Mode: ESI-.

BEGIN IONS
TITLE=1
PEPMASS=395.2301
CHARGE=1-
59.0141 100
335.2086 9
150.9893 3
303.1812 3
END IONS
Formula only (level 4): ion C18H35O9-; adduct uncertain. RT = 14.6 min Collision energy 40.
Peak formulas, by exact mass: 335.2086 C16H31O7- | 59.0141 C2H3O2-

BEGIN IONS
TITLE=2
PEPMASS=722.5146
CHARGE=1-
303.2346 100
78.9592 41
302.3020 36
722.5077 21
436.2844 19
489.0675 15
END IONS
Likely formula C41H74NO7P ([M-H]-, ion C41H73NO7P-). RT = 14.4 min Collision energy 40.
Peak formulas, by exact mass: 722.5077 C41H73NO7P- (precursor) | 436.2844 C21H43NO6P- | 303.2346 C20H31O2- | 78.9592 O3P-

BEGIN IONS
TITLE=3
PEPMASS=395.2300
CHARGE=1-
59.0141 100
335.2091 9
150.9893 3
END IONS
Formula only (level 4): ion C18H35O9-; adduct uncertain. RT = 14.4 min Collision energy 40.
Peak formulas, by exact mass: 335.2091 C16H31O7- | 59.0141 C2H3O2-

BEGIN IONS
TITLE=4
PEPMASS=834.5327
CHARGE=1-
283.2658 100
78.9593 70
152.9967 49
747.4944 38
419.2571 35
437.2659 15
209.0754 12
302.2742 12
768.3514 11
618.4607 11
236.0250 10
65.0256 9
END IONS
Likely formula C46H78NO10P ([M-H]-, ion C46H77NO10P-). Likely class: Glycerophospholipids. RT = 14.1 min Collision energy 40.
Peak formulas, by exact mass: 419.2571 C21H40O6P- | 283.2658 C18H35O2- | 236.0250 C11H9O4P-• | 152.9967 C3H6O5P- | 78.9593 O3P- | 65.0256 CH5O3-

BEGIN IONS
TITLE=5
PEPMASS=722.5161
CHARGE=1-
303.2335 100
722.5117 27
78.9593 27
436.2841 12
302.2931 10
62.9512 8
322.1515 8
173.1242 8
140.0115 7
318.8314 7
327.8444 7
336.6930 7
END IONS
Likely formula C41H74NO7P ([M-H]-, ion C41H73NO7P-). RT = 14.5 min Collision energy 40.
Peak formulas, by exact mass: 722.5117 C41H73NO7P- (precursor) | 436.2841 C21H43NO6P- | 303.2335 C20H31O2- | 140.0115 C2H7NO4P- | 78.9593 O3P-

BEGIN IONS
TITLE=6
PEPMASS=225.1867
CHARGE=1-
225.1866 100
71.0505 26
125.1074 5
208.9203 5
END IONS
Composition C14H25O2-; not identified further. RT = 14.1 min Collision energy 40.
Peak formulas, by exact mass: 225.1866 C14H25O2- (precursor) | 71.0505 C4H7O-

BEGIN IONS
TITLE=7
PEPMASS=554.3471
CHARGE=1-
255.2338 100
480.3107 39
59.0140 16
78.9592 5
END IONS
Composition C26H53NO9P-; not identified further. RT = 14.7 min Collision energy 40.
Peak formulas, by exact mass: 480.3107 C23H47NO7P- | 255.2338 C16H31O2- | 78.9592 O3P- | 59.0140 C2H3O2-

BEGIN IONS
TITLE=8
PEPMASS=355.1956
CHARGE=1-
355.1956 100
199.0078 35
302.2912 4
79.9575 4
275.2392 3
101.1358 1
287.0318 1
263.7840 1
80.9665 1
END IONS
Likely formula C19H32O4S ([M-H]-, ion C19H31O4S-). RT = 14.5 min Collision energy 40.
Peak formulas, by exact mass: 355.1956 C19H31O4S- (precursor) | 275.2392 C19H31O- | 199.0078 C8H7O4S-

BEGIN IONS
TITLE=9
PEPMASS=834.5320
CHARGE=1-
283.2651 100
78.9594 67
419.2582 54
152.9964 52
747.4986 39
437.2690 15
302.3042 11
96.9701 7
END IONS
Likely formula C46H78NO10P ([M-H]-, ion C46H77NO10P-). RT = 14.3 min Collision energy 40.
Peak formulas, by exact mass: 747.4986 C43H72O8P- | 437.2690 C21H42O7P- | 419.2582 C21H40O6P- | 283.2651 C18H35O2- | 152.9964 C3H6O5P- | 96.9701 H2O4P- | 78.9594 O3P-

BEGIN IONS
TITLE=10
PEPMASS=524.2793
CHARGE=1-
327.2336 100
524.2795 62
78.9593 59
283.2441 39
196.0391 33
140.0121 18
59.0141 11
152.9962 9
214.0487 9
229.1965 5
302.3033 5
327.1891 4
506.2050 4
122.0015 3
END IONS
[M-H]- of LPE 22:6, C27H44NO7P (rule-based lipid annotation). RT = 14.5 min Collision energy 40.
Peak formulas, by exact mass: 524.2795 C27H43NO7P- (precursor) | 327.2336 C22H31O2- | 283.2441 C21H31- | 229.1965 C17H25- | 214.0487 C5H13NO6P- | 196.0391 C5H11NO5P- | 152.9962 C3H6O5P- | 140.0121 C2H7NO4P- | 78.9593 O3P- | 59.0141 C2H3O2-

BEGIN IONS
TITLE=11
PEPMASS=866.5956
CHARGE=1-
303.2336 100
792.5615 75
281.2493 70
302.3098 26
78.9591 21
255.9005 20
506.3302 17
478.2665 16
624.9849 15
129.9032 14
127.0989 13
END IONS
Fragments are those of a phosphatidylcholine. Mass fits PC 18:1_20:4, C46H82NO8P, as [M+CH3COO]-. RT = 14.5 min Collision energy 40.
Peak formulas, by exact mass: 303.2336 C20H31O2- | 281.2493 C18H33O2- | 78.9591 O3P-

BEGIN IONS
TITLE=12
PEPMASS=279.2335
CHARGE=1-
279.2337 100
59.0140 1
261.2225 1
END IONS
Composition C18H31O2-; not identified further. Likely class: Fatty Acyls. Possibly formed in the source. RT = 14.6 min Collision energy 40.
Peak formulas, by exact mass: 279.2337 C18H31O2- (precursor) | 261.2225 C18H29O- | 59.0140 C2H3O2-

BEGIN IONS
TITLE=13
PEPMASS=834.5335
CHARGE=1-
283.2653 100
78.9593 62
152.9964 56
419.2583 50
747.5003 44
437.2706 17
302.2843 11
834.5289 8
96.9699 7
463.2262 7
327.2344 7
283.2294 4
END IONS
Level 3: PS 18:0_22:6 | C46H78NO10P | [M-H]-. RT = 14.7 min Collision energy 40.
Peak formulas, by exact mass: 834.5289 C46H77NO10P- (precursor) | 747.5003 C43H72O8P- | 463.2262 C25H36O6P- | 437.2706 C28H37O4- | 419.2583 C21H40O6P- | 327.2344 C22H31O2- | 283.2653 C18H35O2- | 283.2294 C17H31O3- | 152.9964 C3H6O5P- | 96.9699 H2O4P- | 78.9593 O3P-

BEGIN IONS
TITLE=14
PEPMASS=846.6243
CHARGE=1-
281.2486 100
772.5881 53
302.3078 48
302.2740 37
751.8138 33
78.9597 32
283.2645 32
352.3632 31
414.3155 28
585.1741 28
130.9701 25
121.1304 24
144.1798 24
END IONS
Lipid: PC 18:0_18:1 (C44H86NO8P, [M+CH3COO]-). RT = 14.1 min Collision energy 40.
Peak formulas, by exact mass: 772.5881 C43H83NO8P- | 414.3155 C23H45NO3P- | 302.3078 C18H40NO2- | 283.2645 C18H35O2- | 281.2486 C18H33O2- | 78.9597 O3P-

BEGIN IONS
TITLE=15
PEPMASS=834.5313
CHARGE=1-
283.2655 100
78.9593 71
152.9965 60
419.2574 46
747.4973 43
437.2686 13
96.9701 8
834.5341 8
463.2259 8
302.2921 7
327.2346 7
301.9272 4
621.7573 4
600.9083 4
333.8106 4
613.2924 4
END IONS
Lipid: PS 18:0_22:6 (C46H78NO10P, [M-H]-). RT = 14.5 min Collision energy 40.
Peak formulas, by exact mass: 834.5341 C46H77NO10P- (precursor) | 747.4973 C43H72O8P- | 463.2259 C25H36O6P- | 437.2686 C21H42O7P- | 419.2574 C21H40O6P- | 327.2346 C22H31O2- | 283.2655 C18H35O2- | 152.9965 C3H6O5P- | 96.9701 H2O4P- | 78.9593 O3P-

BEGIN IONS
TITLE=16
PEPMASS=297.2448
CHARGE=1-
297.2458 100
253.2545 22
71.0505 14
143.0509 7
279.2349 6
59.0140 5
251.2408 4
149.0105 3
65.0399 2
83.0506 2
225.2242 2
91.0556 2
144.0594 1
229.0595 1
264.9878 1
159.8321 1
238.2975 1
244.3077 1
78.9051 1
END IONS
Composition C18H33O3-; not identified further. RT = 14.6 min Collision energy 40.
Peak formulas, by exact mass: 297.2458 C18H33O3- (precursor) | 253.2545 C17H33O- | 91.0556 C7H7- | 83.0506 C5H7O- | 71.0505 C4H7O- | 65.0399 C5H5- | 59.0140 C2H3O2-

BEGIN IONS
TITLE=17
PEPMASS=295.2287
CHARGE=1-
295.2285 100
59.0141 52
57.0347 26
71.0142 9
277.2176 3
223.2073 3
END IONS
Composition C18H31O3-; not identified further. RT = 14.1 min Collision energy 40.
Peak formulas, by exact mass: 295.2285 C18H31O3- (precursor) | 277.2176 C18H29O2- | 223.2073 C15H27O- | 71.0142 C3H3O2- | 59.0141 C2H3O2- | 57.0347 C3H5O-

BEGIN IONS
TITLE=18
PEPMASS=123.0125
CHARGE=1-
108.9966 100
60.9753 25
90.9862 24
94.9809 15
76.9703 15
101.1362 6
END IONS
Best ion formula, uncertain: C3H7O3S-. RT = 14.1 min Collision energy 40.
Peak formulas, by exact mass: 108.9966 C2H5O3S- | 94.9809 CH3O3S- | 90.9862 C2H3O2S- | 76.9703 CHO2S- | 60.9753 CHOS-

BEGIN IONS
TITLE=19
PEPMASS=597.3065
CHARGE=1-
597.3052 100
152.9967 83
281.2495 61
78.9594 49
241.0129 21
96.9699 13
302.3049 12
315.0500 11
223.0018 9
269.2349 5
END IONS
Fragments are those of a lysophosphatidylinositol. Mass fits LPI 18:1, C27H51O12P, as [M-H]-. RT = 14.6 min Collision energy 40.
Peak formulas, by exact mass: 597.3052 C27H50O12P- (precursor) | 315.0500 C9H16O10P- | 281.2495 C18H33O2- | 241.0129 C6H10O8P- | 223.0018 C6H8O7P- | 152.9967 C3H6O5P- | 96.9699 H2O4P- | 78.9594 O3P-

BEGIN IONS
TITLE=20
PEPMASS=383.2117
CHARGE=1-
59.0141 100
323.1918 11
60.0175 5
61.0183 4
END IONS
Level 4: C17H35O7S-. RT = 14.3 min Collision energy 40.
Peak formulas, by exact mass: 323.1918 C15H31O5S- | 59.0141 C2H3O2-

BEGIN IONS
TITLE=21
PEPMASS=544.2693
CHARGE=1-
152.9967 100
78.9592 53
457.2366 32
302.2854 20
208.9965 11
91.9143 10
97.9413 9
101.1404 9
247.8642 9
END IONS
[M-H]- of LPS 20:4, C26H44NO9P. RT = 14.4 min Collision energy 40.
Peak formulas, by exact mass: 457.2366 C23H38O7P- | 302.2854 C21H36N- | 152.9967 C3H6O5P- | 78.9592 O3P-

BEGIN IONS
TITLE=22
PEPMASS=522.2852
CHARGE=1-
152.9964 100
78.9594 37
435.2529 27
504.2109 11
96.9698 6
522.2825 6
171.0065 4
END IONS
Composition C24H45NO9P-; not identified further. RT = 14.6 min Collision energy 40.
Peak formulas, by exact mass: 522.2825 C24H45NO9P- (precursor) | 435.2529 C21H40O7P- | 152.9964 C3H6O5P- | 96.9698 H2O4P- | 78.9594 O3P-

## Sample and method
Organism: Mus musculus
MS platform: Thermo Q Exactive HF hybrid Orbitrap
Strain: C57 (wild-type control for Shank3b)
Genotype: wild type
Material: anterior cingulate cortex
Sample metadata: sample source: Anterior Cingulate Cortex; treatment: WT; chromatography: Reversed phase; Thermo Hypersil GOLD aQ (100 x 2.1mm,1.9um)
Project: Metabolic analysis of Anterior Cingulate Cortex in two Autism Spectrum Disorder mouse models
